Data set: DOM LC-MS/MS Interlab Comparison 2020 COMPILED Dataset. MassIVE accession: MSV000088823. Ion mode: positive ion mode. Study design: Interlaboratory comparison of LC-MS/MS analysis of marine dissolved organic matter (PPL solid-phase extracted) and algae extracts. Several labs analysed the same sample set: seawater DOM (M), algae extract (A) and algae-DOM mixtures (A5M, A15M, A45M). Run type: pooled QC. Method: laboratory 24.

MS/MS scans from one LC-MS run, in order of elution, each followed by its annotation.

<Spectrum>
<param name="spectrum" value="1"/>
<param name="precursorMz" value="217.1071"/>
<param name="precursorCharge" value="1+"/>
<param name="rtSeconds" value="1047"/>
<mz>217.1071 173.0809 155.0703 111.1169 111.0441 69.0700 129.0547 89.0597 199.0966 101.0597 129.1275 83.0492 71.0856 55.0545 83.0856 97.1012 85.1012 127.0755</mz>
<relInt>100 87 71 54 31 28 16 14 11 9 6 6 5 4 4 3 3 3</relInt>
<annotation>"precursor" "C8H13O4+ (C2H4O lost)" "C8H11O3+ (C2H6O2 lost)" "C8H15+" "C6H7O2+" "C5H9+" "C6H9O3+ (C4H8O2 lost)" "C4H9O2+" "C10H15O4+ (H2O lost)" "C5H9O2+" "C8H17O+ (C2O4 lost)" "C5H7O+" "C5H11+" "C4H7+" "C6H11+" "" "" ""</annotation>
</Spectrum>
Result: Best ion formula, uncertain: C10H17O5+. (p = 0.82)

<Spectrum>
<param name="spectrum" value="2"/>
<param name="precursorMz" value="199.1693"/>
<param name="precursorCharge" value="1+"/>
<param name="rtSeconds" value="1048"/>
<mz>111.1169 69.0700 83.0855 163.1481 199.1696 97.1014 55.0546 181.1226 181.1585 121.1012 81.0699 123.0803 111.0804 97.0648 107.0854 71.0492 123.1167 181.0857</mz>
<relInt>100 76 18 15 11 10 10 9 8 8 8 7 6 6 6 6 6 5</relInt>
<annotation>"C8H15+ (C4H8O2 lost)" "C5H9+" "C6H11+" "C12H19+ (2 H2O lost)" "precursor" "C7H13+" "C4H7+" "" "C12H21O+ (H2O lost)" "C9H13+ (C3H10O2 lost)" "C6H9+" "" "C7H11O+ (C5H12O lost)" "C6H9O+" "C8H11+ (C4H12O2 lost)" "C4H7O+" "C9H15+ (C3H8O2 lost)" ""</annotation>
</Spectrum>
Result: Ion formula C12H23O2+; adduct and structure open. (p = 1.00)

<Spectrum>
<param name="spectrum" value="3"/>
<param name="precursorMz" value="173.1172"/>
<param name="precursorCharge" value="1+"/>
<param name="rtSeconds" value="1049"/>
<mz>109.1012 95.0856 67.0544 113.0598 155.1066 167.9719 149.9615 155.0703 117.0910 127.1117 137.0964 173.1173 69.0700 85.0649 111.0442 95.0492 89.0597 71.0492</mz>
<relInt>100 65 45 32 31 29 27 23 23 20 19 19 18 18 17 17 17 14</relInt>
<annotation>"C8H13+ (CH2O2 + H2O lost)" "C7H11+ (C2H6O3 lost)" "C5H7+" "C6H9O2+ (C3H8O lost)" "C9H15O2+ (H2O lost)" "" "" "" "C6H13O2+ (C3H4O lost)" "C8H15O+ (CH2O2 lost)" "C9H13O+ (2 H2O lost)" "precursor" "C5H9+" "C5H9O+ (C4H8O2 lost)" "C6H7O2+ (C3H10O lost)" "C6H7O+ (C3H10O2 lost)" "C4H9O2+ (C5H8O lost)" "C4H7O+"</annotation>
</Spectrum>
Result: Ion formula C9H17O3+; adduct and structure open. (p = 0.99)

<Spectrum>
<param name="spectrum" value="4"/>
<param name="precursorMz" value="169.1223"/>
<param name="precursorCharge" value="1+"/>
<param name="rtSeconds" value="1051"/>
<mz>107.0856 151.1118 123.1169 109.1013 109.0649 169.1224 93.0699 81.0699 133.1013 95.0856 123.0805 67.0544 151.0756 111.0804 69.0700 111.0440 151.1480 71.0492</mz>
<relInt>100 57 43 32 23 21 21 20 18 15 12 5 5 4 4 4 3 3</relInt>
<annotation>"C8H11+ (C2H6O2 lost)" "C10H15O+ (H2O lost)" "C9H15+ (CH2O2 lost)" "C8H13+ (C2H4O2 lost)" "C7H9O+ (C3H8O lost)" "precursor" "C7H9+ (C3H8O2 lost)" "C6H9+ (C4H8O2 lost)" "C10H13+ (2 H2O lost)" "C7H11+ (C3H6O2 lost)" "C8H11O+ (C2H6O lost)" "C5H7+" "" "C7H11O+ (C3H6O lost)" "" "" "" ""</annotation>
</Spectrum>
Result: Likely formula C10H16O2 ([M+H]+, ion C10H17O2+). (p = 0.97)

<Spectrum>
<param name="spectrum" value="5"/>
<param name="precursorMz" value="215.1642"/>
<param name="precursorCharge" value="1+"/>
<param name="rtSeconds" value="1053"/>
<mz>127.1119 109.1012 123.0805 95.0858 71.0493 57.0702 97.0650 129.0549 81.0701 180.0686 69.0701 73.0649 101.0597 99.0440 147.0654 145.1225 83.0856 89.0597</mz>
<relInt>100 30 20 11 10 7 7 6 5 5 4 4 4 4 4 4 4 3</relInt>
<annotation>"C8H15O+ (C4H8O2 lost)" "C8H13+" "" "C7H11+" "C4H7O+" "C4H9+" "C6H9O+" "C6H9O3+ (C6H14 lost)" "C6H9+" "" "C5H9+" "C4H9O+" "C5H9O2+" "" "" "" "" ""</annotation>
</Spectrum>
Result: Likely formula C12H22O3 ([M+H]+, ion C12H23O3+). (p = 0.93)

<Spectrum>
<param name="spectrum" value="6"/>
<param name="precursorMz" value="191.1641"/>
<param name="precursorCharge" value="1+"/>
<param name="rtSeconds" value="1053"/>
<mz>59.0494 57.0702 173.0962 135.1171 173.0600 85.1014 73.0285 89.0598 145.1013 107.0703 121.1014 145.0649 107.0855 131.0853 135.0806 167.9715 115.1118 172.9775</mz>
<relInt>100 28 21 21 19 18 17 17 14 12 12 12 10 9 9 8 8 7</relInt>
<annotation>"C3H7O+" "C4H9+" "" "" "" "C6H13+" "C3H5O2+" "C4H9O2+" "" "C4H11O3+ (C6H12 lost)" "C9H13+ (CH10O3 lost)" "" "C8H11+ (C2H12O3 lost)" "" "" "" "C7H15O+ (C3H8O2 lost)" ""</annotation>
</Spectrum>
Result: Likely formula C10H22O3 ([M+H]+, ion C10H23O3+). (p = 0.95)

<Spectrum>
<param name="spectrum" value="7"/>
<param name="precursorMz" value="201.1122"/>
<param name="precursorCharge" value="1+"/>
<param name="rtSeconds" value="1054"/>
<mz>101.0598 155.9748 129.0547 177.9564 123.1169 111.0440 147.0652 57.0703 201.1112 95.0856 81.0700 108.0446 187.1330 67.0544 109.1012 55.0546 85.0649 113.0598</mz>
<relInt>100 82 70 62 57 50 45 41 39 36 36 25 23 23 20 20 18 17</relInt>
<annotation>"C5H9O2+" "" "C6H9O3+ (C4H8O lost)" "" "C9H15+ (CH2O4 lost)" "C6H7O2+ (C4H10O2 lost)" "C6H11O4+ (C4H6 lost)" "C4H9+" "precursor" "C7H11+" "C6H9+" "" "" "C5H7+" "C8H13+ (C2H4O4 lost)" "C4H7+" "C5H9O+" "C6H9O2+ (C4H8O2 lost)"</annotation>
</Spectrum>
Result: Ion formula C10H17O4+; adduct and structure open. (p = 0.99)

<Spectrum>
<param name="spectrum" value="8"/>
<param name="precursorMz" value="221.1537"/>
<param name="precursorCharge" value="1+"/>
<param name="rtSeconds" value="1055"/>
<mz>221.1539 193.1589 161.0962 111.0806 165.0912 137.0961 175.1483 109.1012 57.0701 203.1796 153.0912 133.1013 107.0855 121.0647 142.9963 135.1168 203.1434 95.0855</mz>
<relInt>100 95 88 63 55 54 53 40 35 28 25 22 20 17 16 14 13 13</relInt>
<annotation>"precursor" "C13H21O+ (CO lost)" "C11H13O+ (C3H8O lost)" "C7H11O+" "C10H13O2+ (C4H8 lost)" "C9H13O+ (C5H8O lost)" "C13H19+ (CH2O2 lost)" "C8H13+" "C4H9+" "" "C9H13O2+ (C5H8 lost)" "C10H13+ (C4H8O2 lost)" "C8H11+" "C8H9O+" "" "C10H15+ (C4H6O2 lost)" "C14H19O+ (H2O lost)" "C7H11+"</annotation>
</Spectrum>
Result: Ion formula C14H21O2+; adduct and structure open. (p = 1.00)

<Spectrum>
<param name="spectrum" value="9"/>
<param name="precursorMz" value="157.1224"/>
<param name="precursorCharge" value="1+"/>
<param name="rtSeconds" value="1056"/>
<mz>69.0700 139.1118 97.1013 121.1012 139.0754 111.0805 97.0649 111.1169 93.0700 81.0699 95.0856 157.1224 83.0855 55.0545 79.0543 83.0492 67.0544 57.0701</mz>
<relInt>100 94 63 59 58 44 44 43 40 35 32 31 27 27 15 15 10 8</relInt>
<annotation>"C5H9+ (C4H8O2 lost)" "C9H15O+ (H2O lost)" "C7H13+ (C2H4O2 lost)" "C9H13+ (2 H2O lost)" "" "C7H11O+ (C2H6O lost)" "C6H9O+ (C3H8O lost)" "C8H15+ (CH2O2 lost)" "C7H9+ (C2H8O2 lost)" "C6H9+ (C3H8O2 lost)" "C7H11+ (C2H6O2 lost)" "precursor" "C6H11+ (C3H6O2 lost)" "C4H7+" "C6H7+ (C3H10O2 lost)" "C5H7O+ (C4H10O lost)" "C5H7+ (C4H10O2 lost)" "C4H9+"</annotation>
</Spectrum>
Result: Likely formula C9H16O2 ([M+H]+, ion C9H17O2+). Class: Lactones. (p = 0.93).
Chance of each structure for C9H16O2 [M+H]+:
10% Delta-nonalactone, CCCCC1CCCC(=O)O1
8% Allyl hexanoate, C=CCOC(=O)CCCCC
6% Hept-trans-2-en-1-yl acetate, CCCCC=CCOC(C)=O
6% 8-ethyloxocan-2-one, CCC1CCCCCC(=O)O1
5% -Nonanolactone, CCCCCC1CCC(=O)O1
65% none of these

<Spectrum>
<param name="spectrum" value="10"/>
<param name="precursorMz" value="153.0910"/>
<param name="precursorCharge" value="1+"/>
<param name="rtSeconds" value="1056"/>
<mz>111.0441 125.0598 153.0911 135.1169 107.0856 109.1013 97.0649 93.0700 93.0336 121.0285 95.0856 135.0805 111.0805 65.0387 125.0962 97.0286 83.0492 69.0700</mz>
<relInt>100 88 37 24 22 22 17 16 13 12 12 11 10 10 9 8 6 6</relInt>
<annotation>"C6H7O2+ (C3H6 lost)" "C7H9O2+ (C2H4 lost)" "precursor" "" "C8H11+ (CH2O2 lost)" "C8H13+ (CO2 lost)" "C6H9O+ (C3H4O lost)" "C7H9+ (C2H4O2 lost)" "C6H5O+ (C3H8O lost)" "" "C7H11+ (C2H2O2 lost)" "C9H11O+ (H2O lost)" "C7H11O+ (C2H2O lost)" "C5H5+ (C4H8O2 lost)" "C8H13O+ (CO lost)" "C5H5O2+ (C4H8 lost)" "C5H7O+ (C4H6O lost)" "C5H9+ (C4H4O2 lost)"</annotation>
</Spectrum>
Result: Ion formula C9H13O2+; adduct and structure open. (p = 1.00) Co-elutes with 8, which gives this ion as a fragment: possibly formed in the source.

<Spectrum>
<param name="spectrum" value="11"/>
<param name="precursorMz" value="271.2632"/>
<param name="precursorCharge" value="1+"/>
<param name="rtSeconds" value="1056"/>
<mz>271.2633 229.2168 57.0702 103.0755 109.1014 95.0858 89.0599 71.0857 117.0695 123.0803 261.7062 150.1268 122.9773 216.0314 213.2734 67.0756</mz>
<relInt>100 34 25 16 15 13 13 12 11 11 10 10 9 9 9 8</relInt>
<annotation>"precursor" "C14H29O2+ (C3H6 lost)" "C4H9+" "C5H11O2+" "C8H13+" "C7H11+" "" "C5H11+" "" "" "" "" "" "" "" ""</annotation>
</Spectrum>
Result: Likely formula C17H34O2 ([M+H]+, ion C17H35O2+). (p = 0.92).
Chance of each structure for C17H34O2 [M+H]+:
36% Isopropyl myristate, CCCCCCCCCCCCCC(=O)OC(C)C
7% tridecyl 2-methylpropanoate, CCCCCCCCCCCCCOC(=O)C(C)C
5% 2-hydroxyheptadecan-4-one, CCCCCCCCCCCCCC(=O)CC(C)O
52% none of these

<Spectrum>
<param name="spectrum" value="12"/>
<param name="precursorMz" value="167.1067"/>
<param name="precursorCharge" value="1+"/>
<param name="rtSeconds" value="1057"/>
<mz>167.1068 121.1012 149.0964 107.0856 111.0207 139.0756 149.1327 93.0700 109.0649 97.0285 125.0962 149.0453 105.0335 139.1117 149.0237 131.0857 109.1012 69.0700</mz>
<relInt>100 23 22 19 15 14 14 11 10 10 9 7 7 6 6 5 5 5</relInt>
<annotation>"precursor" "C9H13+ (CH2O2 lost)" "C10H13O+ (H2O lost)" "C8H11+ (C2H4O2 lost)" "" "C8H11O2+ (C2H4 lost)" "" "C7H9+ (C3H6O2 lost)" "C7H9O+ (C3H6O lost)" "C5H5O2+ (C5H10 lost)" "C8H13O+ (C2H2O lost)" "" "C7H5O+ (C3H10O lost)" "C9H15O+ (CO lost)" "" "C10H11+ (2 H2O lost)" "C8H13+ (C2H2O2 lost)" "C5H9+ (C5H6O2 lost)"</annotation>
</Spectrum>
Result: Ion formula C10H15O2+; adduct and structure open. Possibly formed in the source. (p = 1.00)
